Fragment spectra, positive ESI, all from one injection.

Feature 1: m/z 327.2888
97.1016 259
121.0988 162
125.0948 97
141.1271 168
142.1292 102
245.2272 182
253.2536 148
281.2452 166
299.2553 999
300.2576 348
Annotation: C20H39O3+; most likely C20H38O3 as [M+H]+. No structure assigned. Elutes at 7.8 min.
Possible structures for C20H38O3 [M+H]+ (probability): ethyl 10-oxooctadecanoate, CCCCCCCCC(=O)CCCCCCCCC(=O)OCC, p=0.24; other, p=0.76

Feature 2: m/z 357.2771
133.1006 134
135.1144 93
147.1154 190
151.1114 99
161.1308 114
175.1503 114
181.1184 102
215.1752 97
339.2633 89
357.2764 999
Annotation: Peaks explained: 339.2633 C24H35O+, 161.1308 C12H17+, 151.1114 C10H15O+, 147.1154 C11H15+, 135.1144 C10H15+, 133.1006 C10H13+. The ion is C24H37O2+. Elutes at 5.3 min.

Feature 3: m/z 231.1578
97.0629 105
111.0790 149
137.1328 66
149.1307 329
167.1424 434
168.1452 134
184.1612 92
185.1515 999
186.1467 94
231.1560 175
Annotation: C12H23O4+; most likely C12H22O4 as [M+H]+. No structure assigned. Elutes at 4.2 min.

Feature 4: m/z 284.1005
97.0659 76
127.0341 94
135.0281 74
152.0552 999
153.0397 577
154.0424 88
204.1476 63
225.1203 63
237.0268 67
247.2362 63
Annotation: C10H14N5O5+; most likely C10H13N5O5 as [M+H]+. No structure assigned. Elutes at 0.7 min.
Possible structures for C10H13N5O5 [M+H]+ (probability): Guanosine, Nc1nc2c(ncn2C2OC(CO)C(O)C2O)c(=O)[nH]1, p=0.26; Crotonoside, Nc1nc(O)nc2c1ncn2C1OC(CO)C(O)C1O, p=0.03; other, p=0.71

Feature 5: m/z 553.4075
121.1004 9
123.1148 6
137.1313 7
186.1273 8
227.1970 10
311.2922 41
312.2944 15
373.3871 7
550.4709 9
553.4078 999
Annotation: The ion is C30H58NaO7+. Another ion of the same compound would help confirm this. Elutes at 8.8 min.

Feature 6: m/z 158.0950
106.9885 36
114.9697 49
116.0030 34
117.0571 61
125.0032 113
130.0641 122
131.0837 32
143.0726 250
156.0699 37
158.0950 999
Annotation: Main product ions: 131.0837 C10H11+, 130.0641 C9H8N+. The ion is C11H12N+. May be an in-source fragment. Elutes at 2.3 min.

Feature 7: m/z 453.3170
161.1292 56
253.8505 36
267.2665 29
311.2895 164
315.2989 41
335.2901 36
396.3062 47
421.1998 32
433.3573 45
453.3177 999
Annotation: The ion is C24H46NaO6+. Another ion of the same compound would help confirm this. Elutes at 8.1 min.

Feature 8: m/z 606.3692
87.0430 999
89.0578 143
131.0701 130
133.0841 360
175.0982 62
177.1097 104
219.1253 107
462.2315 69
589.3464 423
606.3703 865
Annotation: C26H56NO14+; most likely C26H52O14 as [M+NH4]+. No structure assigned. Elutes at 3.3 min.
Possible structures for C26H52O14 [M+NH4]+ (probability): CC(=O)OCCOCCOCCOCCOCCOCCOCCOCCOCCOCCOCCOCCO (in silico), p=0.18; COC(=O)CCOCCOCCOCCOCCOCCOCCOCCOCCOCCOCCOCCO, p=0.04; other, p=0.78

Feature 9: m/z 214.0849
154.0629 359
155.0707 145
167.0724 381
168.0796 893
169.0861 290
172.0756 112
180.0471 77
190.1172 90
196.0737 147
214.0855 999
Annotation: Fragments: 168.0796 C12H10N+, 154.0629 C11H8N+. The ion is C13H12NO2+. Elutes at 2.4 min.

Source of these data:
Organism or sample type: Homo sapiens
MS platform: maXis
Preparation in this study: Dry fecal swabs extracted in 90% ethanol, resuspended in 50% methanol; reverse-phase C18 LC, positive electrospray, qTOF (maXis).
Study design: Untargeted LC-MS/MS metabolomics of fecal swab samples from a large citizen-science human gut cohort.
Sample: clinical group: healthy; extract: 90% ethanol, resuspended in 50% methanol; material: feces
Dataset: AmericanGut3K dataset
